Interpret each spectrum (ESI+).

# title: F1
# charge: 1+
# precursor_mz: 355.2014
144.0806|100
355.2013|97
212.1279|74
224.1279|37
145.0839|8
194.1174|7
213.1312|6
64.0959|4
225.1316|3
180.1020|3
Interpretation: Level 2: Yohimbine | C21H26N2O3 | [M+H]+ | COC(=O)C1C(O)CCC2CN3CCc4c([nH]c5ccccc45)C3CC21 A positional isomer or stereoisomer could give the same spectrum. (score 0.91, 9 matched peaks). RT = 128 s.
Peaks:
355.2013 C21H27N2O3+ precursor
224.1279 C12H18NO3+
212.1279 C11H18NO3+
194.1174 C11H16NO2+
180.1020 C10H14NO2+
144.0806 C10H10N+

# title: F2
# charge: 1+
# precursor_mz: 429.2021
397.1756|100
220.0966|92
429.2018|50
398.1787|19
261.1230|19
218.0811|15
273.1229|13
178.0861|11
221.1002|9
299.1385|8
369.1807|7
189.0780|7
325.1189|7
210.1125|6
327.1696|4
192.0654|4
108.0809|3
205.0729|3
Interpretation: C23H28N2O6, seen as [M+H]+. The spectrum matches Isomajdine, COC(=O)C1=COC(C)C2CN3CCC4(C(=O)Nc5c4ccc(OC)c5OC)C3CC12 (MSI level 2). RT = 131 s.
Peaks:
429.2018 C23H29N2O6+ precursor
397.1756 C22H25N2O5+ loss of CH4O
369.1807 C21H25N2O4+ (piece *C1=COC(C)C2CN3CCC4(C(=O)Nc5c4ccc(OC)c5OC)C3CC12)
327.1696 C19H23N2O3+
325.1189 C18H17N2O4+
299.1385 C17H19N2O3+
273.1229 C15H17N2O3+
261.1230 C14H17N2O3+
220.0966 C12H14NO3+
218.0811 C12H12NO3+
210.1125 C11H16NO3+
192.0654 C10H10NO3+
178.0861 C10H12NO2+
108.0809 C7H10N+

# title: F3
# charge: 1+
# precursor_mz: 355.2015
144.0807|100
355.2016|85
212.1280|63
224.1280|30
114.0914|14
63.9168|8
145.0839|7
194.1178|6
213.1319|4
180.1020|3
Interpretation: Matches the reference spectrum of Yohimbine. Formula C21H26N2O3, ion [M+H]+, structure COC(=O)C1C(O)CCC2CN3CCc4c([nH]c5ccccc45)C3CC21. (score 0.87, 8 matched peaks). RT = 131 s.
Peaks:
355.2016 C21H27N2O3+ precursor
224.1280 C12H18NO3+
212.1280 C11H18NO3+
194.1178 C11H16NO2+
180.1020 C10H14NO2+
144.0807 C10H10N+

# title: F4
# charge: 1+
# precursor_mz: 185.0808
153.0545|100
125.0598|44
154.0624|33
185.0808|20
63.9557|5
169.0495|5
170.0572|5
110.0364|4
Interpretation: [M+H]+ of 3,4,5-Trimethoxyphenol (C9H12O4); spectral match. COc1cc(O)cc(OC)c1OC. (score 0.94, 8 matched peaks). RT = 134 s.
Peaks:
185.0808 C9H13O4+ precursor
154.0624 C8H10O3+•
153.0545 C8H9O3+ loss of CH4O
125.0598 C7H9O2+ loss of C2H4O2

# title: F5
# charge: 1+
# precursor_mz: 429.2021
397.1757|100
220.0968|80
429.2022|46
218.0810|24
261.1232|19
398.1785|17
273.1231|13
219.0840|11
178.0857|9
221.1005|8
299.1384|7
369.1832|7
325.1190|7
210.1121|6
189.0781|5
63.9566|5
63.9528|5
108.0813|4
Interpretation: C23H28N2O6, seen as [M+H]+. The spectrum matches Isomajdine, COC(=O)C1=COC(C)C2CN3CCC4(C(=O)Nc5c4ccc(OC)c5OC)C3CC12 (MSI level 2). Isomers are not excluded. RT = 134 s.
Peaks:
429.2022 C23H29N2O6+ precursor
397.1757 C22H25N2O5+ loss of CH4O
325.1190 C18H17N2O4+
299.1384 C17H19N2O3+
273.1231 C15H17N2O3+
261.1232 C14H17N2O3+
220.0968 C12H14NO3+
218.0810 C12H12NO3+
210.1121 C11H16NO3+
178.0857 C10H12NO2+
108.0813 C7H10N+

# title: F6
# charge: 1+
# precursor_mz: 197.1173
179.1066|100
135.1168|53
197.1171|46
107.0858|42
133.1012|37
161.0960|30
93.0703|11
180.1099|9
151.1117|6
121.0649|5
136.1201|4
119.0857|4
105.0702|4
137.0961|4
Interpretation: [M+H]+, C11H16O3, CC1(C)CC(O)CC2(C)OC(=O)C=C12, Loliolide [level 2]. RT = 135 s.
Peaks:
197.1171 C11H17O3+ precursor
179.1066 C11H15O2+ loss of H2O
161.0960 C11H13O+ loss of 2 H2O
151.1117 C10H15O+ loss of CH2O2
137.0961 C9H13O+ loss of C2H4O2
135.1168 C10H15+ loss of CH2O3
133.1012 C10H13+ loss of CH2O2 + H2O
121.0649 C8H9O+ loss of C3H8O2
119.0857 C9H11+ loss of C2H6O3
107.0858 C8H11+ loss of C3H6O3
105.0702 C8H9+ loss of C3H8O3
93.0703 C7H9+

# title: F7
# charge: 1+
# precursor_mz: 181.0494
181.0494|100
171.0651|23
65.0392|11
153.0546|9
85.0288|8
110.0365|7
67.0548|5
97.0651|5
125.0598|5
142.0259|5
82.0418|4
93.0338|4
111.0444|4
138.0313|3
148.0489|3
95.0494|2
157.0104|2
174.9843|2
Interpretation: [M+H-H2O]+ of Syringic acid (C9H10O5); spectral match. COc1cc(C(=O)O)cc(OC)c1O A positional isomer or stereoisomer could give the same spectrum. RT = 141 s.
Peaks:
181.0494 C9H9O4+ precursor
153.0546 C8H9O3+ loss of CO
142.0259 C6H6O4+•
138.0313 C7H6O3+•
125.0598 C7H9O2+ loss of C2O2
111.0444 C6H7O2+ loss of C3H2O2
110.0365 C6H6O2+•
97.0651 C6H9O+ loss of C3O3
95.0494 C6H7O+ loss of C3H2O3
93.0338 C6H5O+ loss of C3H4O3
85.0288 C4H5O2+ loss of C5H4O2
67.0548 C5H7+
65.0392 C5H5+

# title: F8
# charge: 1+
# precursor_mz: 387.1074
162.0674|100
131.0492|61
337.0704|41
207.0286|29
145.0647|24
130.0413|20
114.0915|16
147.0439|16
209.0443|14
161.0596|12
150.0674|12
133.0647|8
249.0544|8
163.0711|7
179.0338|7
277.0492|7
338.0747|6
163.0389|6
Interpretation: Cleomiscosin A, C20H18O8, [M+H]+, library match (level 2). SMILES COc1cc(C2Oc3c(OC)cc4ccc(=O)oc4c3OC2CO)ccc1O. RT = 149 s.
Peaks:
337.0704 C19H13O6+ loss of CH6O2
277.0492 C17H9O4+
249.0544 C16H9O3+
209.0443 C10H9O5+
207.0286 C10H7O5+
179.0338 C9H7O4+
163.0389 C9H7O3+
162.0674 C10H10O2+•
161.0596 C10H9O2+
150.0674 C9H10O2+•
147.0439 C9H7O2+
145.0647 C10H9O+
133.0647 C9H9O+
131.0492 C9H7O+
130.0413 C9H6O+•

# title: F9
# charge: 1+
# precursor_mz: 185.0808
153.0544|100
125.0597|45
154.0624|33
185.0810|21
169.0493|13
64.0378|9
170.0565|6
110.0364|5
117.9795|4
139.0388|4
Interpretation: [M+H]+, C9H12O4, COc1cc(O)cc(OC)c1OC, 3,4,5-Trimethoxyphenol [level 2]. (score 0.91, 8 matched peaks). RT = 168 s.
Peaks:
185.0810 C9H13O4+ precursor
154.0624 C8H10O3+•
153.0544 C8H9O3+ loss of CH4O
139.0388 C7H7O3+ loss of C2H6O
125.0597 C7H9O2+ loss of C2H4O2

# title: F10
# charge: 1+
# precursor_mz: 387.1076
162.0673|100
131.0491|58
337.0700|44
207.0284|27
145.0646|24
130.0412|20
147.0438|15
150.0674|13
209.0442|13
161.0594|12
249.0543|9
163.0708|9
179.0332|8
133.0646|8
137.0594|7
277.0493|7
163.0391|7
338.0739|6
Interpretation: [M+H]+ of Cleomiscosin A (C20H18O8); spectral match. c1(OC)cc2ccc(=O)oc2c2c1OC(c1ccc(O)c(OC)c1)C(CO)O2. RT = 176 s.
Peaks:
337.0700 C19H13O6+ loss of CH6O2
277.0493 C17H9O4+
249.0543 C16H9O3+
209.0442 C10H9O5+
207.0284 C10H7O5+
179.0332 C9H7O4+
163.0391 C9H7O3+
162.0673 C10H10O2+•
161.0594 C10H9O2+
150.0674 C9H10O2+•
147.0438 C9H7O2+
145.0646 C10H9O+
137.0594 C8H9O2+
133.0646 C9H9O+
131.0491 C9H7O+
130.0412 C9H6O+•

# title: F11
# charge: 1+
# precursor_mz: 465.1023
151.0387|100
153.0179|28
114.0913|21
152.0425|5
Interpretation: Not annotated. RT = 178 s

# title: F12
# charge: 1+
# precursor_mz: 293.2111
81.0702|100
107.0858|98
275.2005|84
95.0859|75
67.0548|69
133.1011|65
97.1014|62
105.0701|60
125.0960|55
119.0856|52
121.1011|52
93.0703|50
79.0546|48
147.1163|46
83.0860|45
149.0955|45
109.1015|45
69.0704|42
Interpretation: FA 18:3;O2, C18H30O4, [M+H-H2O]+ (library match). RT = 198 s.
Peaks:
275.2005 C18H27O2+ loss of H2O
149.0955 C10H13O+
147.1163 C11H15+
133.1011 C10H13+
125.0960 C8H13O+
119.0856 C9H11+
109.1015 C8H13+
107.0858 C8H11+
105.0701 C8H9+
97.1014 C7H13+
95.0859 C7H11+
93.0703 C7H9+
83.0860 C6H11+
81.0702 C6H9+
79.0546 C6H7+
69.0704 C5H9+
67.0548 C5H7+

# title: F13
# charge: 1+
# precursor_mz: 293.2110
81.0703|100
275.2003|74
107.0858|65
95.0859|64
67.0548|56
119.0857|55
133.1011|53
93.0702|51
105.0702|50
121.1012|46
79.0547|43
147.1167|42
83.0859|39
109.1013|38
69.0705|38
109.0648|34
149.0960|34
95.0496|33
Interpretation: Lipid FA 18:2;O3 (C18H32O5, [M+H-2H2O]+), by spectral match. RT = 202 s.
Peaks:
275.2003 C18H27O2+ loss of H2O
149.0960 C10H13O+
147.1167 C11H15+
133.1011 C10H13+
119.0857 C9H11+
109.1013 C8H13+
109.0648 C7H9O+
107.0858 C8H11+
105.0702 C8H9+
95.0859 C7H11+
95.0496 C6H7O+
93.0702 C7H9+
83.0859 C6H11+
81.0703 C6H9+
79.0547 C6H7+
69.0705 C5H9+
67.0548 C5H7+

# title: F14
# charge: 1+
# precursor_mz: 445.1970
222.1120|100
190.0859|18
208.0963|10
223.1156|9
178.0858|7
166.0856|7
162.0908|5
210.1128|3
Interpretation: Unknown. RT = 210 s

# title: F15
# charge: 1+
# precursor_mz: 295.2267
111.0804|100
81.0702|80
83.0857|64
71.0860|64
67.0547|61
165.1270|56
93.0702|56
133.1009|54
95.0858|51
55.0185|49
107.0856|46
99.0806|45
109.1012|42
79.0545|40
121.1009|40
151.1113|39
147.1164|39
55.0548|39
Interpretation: C18H31O3+ fits the precursor and fragments; [M+H]+ of C18H30O3. Structure not assigned. RT = 212 s.
Peaks:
165.1270 C11H17O+
151.1113 C10H15O+
147.1164 C11H15+
133.1009 C10H13+
111.0804 C7H11O+
109.1012 C8H13+
107.0856 C8H11+
99.0806 C6H11O+
95.0858 C7H11+
93.0702 C7H9+
83.0857 C6H11+
81.0702 C6H9+
79.0545 C6H7+
71.0860 C5H11+
67.0547 C5H7+
55.0548 C4H7+
55.0185 C3H3O+

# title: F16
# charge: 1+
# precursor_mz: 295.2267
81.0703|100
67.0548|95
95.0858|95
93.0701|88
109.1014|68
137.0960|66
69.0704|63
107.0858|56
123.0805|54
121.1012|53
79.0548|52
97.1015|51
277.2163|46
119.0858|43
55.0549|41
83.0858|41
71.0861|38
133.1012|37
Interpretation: C18H30O3, seen as [M+H]+: FA 18:3;O. Only the carbons, unsaturation and extra oxygens of the chain are known. RT = 219 s.
Peaks:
277.2163 C18H29O2+ loss of H2O
137.0960 C9H13O+
133.1012 C10H13+
123.0805 C8H11O+
119.0858 C9H11+
109.1014 C8H13+
107.0858 C8H11+
97.1015 C7H13+
95.0858 C7H11+
93.0701 C7H9+
83.0858 C6H11+
81.0703 C6H9+
79.0548 C6H7+
71.0861 C5H11+
69.0704 C5H9+
67.0548 C5H7+
55.0549 C4H7+

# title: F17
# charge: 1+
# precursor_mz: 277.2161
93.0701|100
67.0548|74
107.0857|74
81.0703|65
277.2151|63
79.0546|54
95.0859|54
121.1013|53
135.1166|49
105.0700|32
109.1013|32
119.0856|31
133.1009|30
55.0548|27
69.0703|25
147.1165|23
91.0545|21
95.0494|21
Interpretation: C18H28O2, seen as [M+H]+: FA 18:4. Double-bond position and branching are not determined. Co-elutes with F16, which gives this ion as a fragment: possibly formed in the source. RT = 220 s.
Peaks:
277.2151 C18H29O2+ precursor
147.1165 C11H15+
135.1166 C10H15+
133.1009 C10H13+
119.0856 C9H11+
109.1013 C8H13+
107.0857 C8H11+
105.0700 C8H9+
95.0859 C7H11+
95.0494 C6H7O+
93.0701 C7H9+
91.0545 C7H7+
81.0703 C6H9+
79.0546 C6H7+
69.0703 C5H9+
67.0548 C5H7+
55.0548 C4H7+

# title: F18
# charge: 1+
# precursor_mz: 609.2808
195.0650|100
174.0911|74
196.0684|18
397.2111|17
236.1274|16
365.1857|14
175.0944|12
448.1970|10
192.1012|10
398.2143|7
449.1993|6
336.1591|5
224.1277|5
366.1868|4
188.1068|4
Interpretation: Reserpine, C33H40N2O9, [M+H]+, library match (level 2). SMILES COC(=O)C1C2CC3c4[nH]c5cc(OC)ccc5c4CCN3CC2CC(OC(=O)c2cc(OC)c(OC)c(OC)c2)C1OC. RT = 222 s.
Peaks:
448.1970 C23H30NO8+
397.2111 C20H31NO7+•
365.1857 C22H25N2O3+
336.1591 C21H22NO3+
224.1277 C12H18NO3+
195.0650 C10H11O4+ (piece *C(=O)c1cc(OC)c(OC)c(OC)c1)
192.1012 C11H14NO2+
188.1068 C12H14NO+
174.0911 C11H12NO+

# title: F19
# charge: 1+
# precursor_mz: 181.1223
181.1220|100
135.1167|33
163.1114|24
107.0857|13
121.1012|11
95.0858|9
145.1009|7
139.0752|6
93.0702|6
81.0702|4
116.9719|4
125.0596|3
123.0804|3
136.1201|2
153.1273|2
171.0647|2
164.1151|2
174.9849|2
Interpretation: [M+H]+ of Dihydroactinidiolide (C11H16O2); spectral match. CC1(C)CCCC2(C)OC(=O)C=C12. RT = 225 s.
Peaks:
181.1220 C11H17O2+ precursor
163.1114 C11H15O+ loss of H2O
153.1273 C10H17O+ loss of CO
145.1009 C11H13+ loss of 2 H2O
139.0752 C8H11O2+ loss of C3H6
135.1167 C10H15+ loss of CH2O2
125.0596 C7H9O2+ loss of C4H8
123.0804 C8H11O+ loss of C3H6O
107.0857 C8H11+ loss of C3H6O2
95.0858 C7H11+ loss of C4H6O2
93.0702 C7H9+ loss of C4H8O2
81.0702 C6H9+

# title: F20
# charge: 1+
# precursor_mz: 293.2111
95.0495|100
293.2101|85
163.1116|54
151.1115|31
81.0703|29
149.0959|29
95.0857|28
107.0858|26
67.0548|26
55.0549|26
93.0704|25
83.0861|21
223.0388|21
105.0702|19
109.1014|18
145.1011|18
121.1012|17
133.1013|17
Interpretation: FA 18:3;O2, C18H30O4, [M+H-H2O]+ (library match). The places of the oxygens and of any double bond are not determined. RT = 232 s.
Peaks:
293.2101 C18H29O3+ precursor
163.1116 C11H15O+
149.0959 C10H13O+
145.1011 C11H13+
133.1013 C10H13+
109.1014 C8H13+
107.0858 C8H11+
105.0702 C8H9+
95.0857 C7H11+
95.0495 C6H7O+
93.0704 C7H9+
83.0861 C6H11+
81.0703 C6H9+
67.0548 C5H7+
55.0549 C4H7+

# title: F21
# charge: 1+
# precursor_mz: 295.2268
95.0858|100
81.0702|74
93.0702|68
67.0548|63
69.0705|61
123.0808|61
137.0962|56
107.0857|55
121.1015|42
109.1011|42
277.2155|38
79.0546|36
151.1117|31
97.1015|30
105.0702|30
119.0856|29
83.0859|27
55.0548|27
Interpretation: [M+H]+ of FA 18:3;O, C18H30O3; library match, given at the level the spectrum supports. RT = 237 s.
Peaks:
151.1117 C10H15O+
137.0962 C9H13O+
123.0808 C8H11O+
119.0856 C9H11+
109.1011 C8H13+
107.0857 C8H11+
105.0702 C8H9+
97.1015 C7H13+
95.0858 C7H11+
93.0702 C7H9+
83.0859 C6H11+
81.0702 C6H9+
79.0546 C6H7+
69.0705 C5H9+
67.0548 C5H7+
55.0548 C4H7+

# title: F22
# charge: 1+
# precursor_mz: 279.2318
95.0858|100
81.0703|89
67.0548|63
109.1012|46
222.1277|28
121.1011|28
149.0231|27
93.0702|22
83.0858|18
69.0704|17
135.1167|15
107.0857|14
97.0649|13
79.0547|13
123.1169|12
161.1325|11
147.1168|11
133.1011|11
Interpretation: [M+H-H2O]+ of FA 18:2;O, C18H32O3; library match, given at the level the spectrum supports. The places of the oxygens and of any double bond are not determined. RT = 244 s.
Peaks:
147.1168 C11H15+
135.1167 C10H15+
133.1011 C10H13+
123.1169 C9H15+
109.1012 C8H13+
107.0857 C8H11+
97.0649 C6H9O+
95.0858 C7H11+
93.0702 C7H9+
83.0858 C6H11+
81.0703 C6H9+
79.0547 C6H7+
69.0704 C5H9+
67.0548 C5H7+

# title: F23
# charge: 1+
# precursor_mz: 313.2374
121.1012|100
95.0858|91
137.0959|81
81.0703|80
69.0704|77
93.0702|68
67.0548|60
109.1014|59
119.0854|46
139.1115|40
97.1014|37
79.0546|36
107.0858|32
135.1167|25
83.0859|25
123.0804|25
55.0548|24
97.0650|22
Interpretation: Unassigned. RT = 254 s

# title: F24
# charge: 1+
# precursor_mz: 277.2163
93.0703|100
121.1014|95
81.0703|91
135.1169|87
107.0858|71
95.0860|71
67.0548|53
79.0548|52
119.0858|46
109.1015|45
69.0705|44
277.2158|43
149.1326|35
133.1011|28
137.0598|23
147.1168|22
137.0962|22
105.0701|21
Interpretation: FA 18:3;O, C18H30O3, [M+H-H2O]+ (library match). RT = 254 s.
Peaks:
277.2158 C18H29O2+ precursor
149.1326 C11H17+
147.1168 C11H15+
137.0598 C8H9O2+
135.1169 C10H15+
133.1011 C10H13+
119.0858 C9H11+
109.1015 C8H13+
107.0858 C8H11+
105.0701 C8H9+
95.0860 C7H11+
93.0703 C7H9+
81.0703 C6H9+
79.0548 C6H7+
69.0705 C5H9+
67.0548 C5H7+

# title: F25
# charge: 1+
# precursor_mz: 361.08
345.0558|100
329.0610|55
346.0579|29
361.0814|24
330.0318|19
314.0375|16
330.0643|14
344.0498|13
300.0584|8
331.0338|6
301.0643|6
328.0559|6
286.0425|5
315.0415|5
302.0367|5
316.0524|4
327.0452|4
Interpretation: No annotation. RT = 255 s

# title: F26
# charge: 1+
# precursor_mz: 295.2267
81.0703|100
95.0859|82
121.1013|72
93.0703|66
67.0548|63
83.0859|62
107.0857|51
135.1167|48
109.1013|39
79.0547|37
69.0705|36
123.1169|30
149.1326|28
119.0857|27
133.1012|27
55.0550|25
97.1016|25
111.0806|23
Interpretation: Tentative: FA 18:3;O (C18H30O3, [M+H]+). Only the carbons, unsaturation and extra oxygens of the chain are known. RT = 257 s.
Peaks:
149.1326 C11H17+
135.1167 C10H15+
133.1012 C10H13+
123.1169 C9H15+
119.0857 C9H11+
109.1013 C8H13+
107.0857 C8H11+
97.1016 C7H13+
95.0859 C7H11+
93.0703 C7H9+
83.0859 C6H11+
81.0703 C6H9+
79.0547 C6H7+
69.0705 C5H9+
67.0548 C5H7+
55.0550 C4H7+

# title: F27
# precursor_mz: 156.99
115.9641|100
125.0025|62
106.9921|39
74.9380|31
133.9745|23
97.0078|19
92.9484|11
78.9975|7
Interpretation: Unassigned. RT = 278 s

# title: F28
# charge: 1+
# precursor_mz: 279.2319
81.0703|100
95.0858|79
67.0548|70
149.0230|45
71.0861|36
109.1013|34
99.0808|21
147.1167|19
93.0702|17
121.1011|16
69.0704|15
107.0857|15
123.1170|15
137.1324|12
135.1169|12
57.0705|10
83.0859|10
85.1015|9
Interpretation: Lipid FA 18:2;O (C18H32O3, [M+H-H2O]+), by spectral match. The places of the oxygens and of any double bond are not determined. RT = 281 s.
Peaks:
147.1167 C11H15+
137.1324 C10H17+
135.1169 C10H15+
123.1170 C9H15+
109.1013 C8H13+
107.0857 C8H11+
99.0808 C6H11O+
95.0858 C7H11+
93.0702 C7H9+
85.1015 C6H13+
83.0859 C6H11+
81.0703 C6H9+
71.0861 C5H11+
69.0704 C5H9+
67.0548 C5H7+
57.0705 C4H9+

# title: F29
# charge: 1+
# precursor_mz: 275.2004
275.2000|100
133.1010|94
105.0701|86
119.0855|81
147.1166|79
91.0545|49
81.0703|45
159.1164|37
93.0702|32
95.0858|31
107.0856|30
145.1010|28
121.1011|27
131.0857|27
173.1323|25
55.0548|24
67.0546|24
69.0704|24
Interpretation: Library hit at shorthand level: FA 18:4;O | C18H28O3 | [M+H-H2O]+. Only the carbons, unsaturation and extra oxygens of the chain are known. RT = 283 s.
Peaks:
275.2000 C18H27O2+ precursor
173.1323 C13H17+
159.1164 C12H15+
147.1166 C11H15+
145.1010 C11H13+
133.1010 C10H13+
131.0857 C10H11+
119.0855 C9H11+
107.0856 C8H11+
105.0701 C8H9+
95.0858 C7H11+
93.0702 C7H9+
91.0545 C7H7+
81.0703 C6H9+
69.0704 C5H9+
67.0546 C5H7+
55.0548 C4H7+

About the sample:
Species: Euphorbiaceae
Instrument: Q-Exactive Plus
Preparation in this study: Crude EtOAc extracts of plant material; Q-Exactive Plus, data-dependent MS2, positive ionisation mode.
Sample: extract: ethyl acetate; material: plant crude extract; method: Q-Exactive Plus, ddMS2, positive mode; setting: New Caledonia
Dataset: New Caledonian Euphorbiaceae part1
Repository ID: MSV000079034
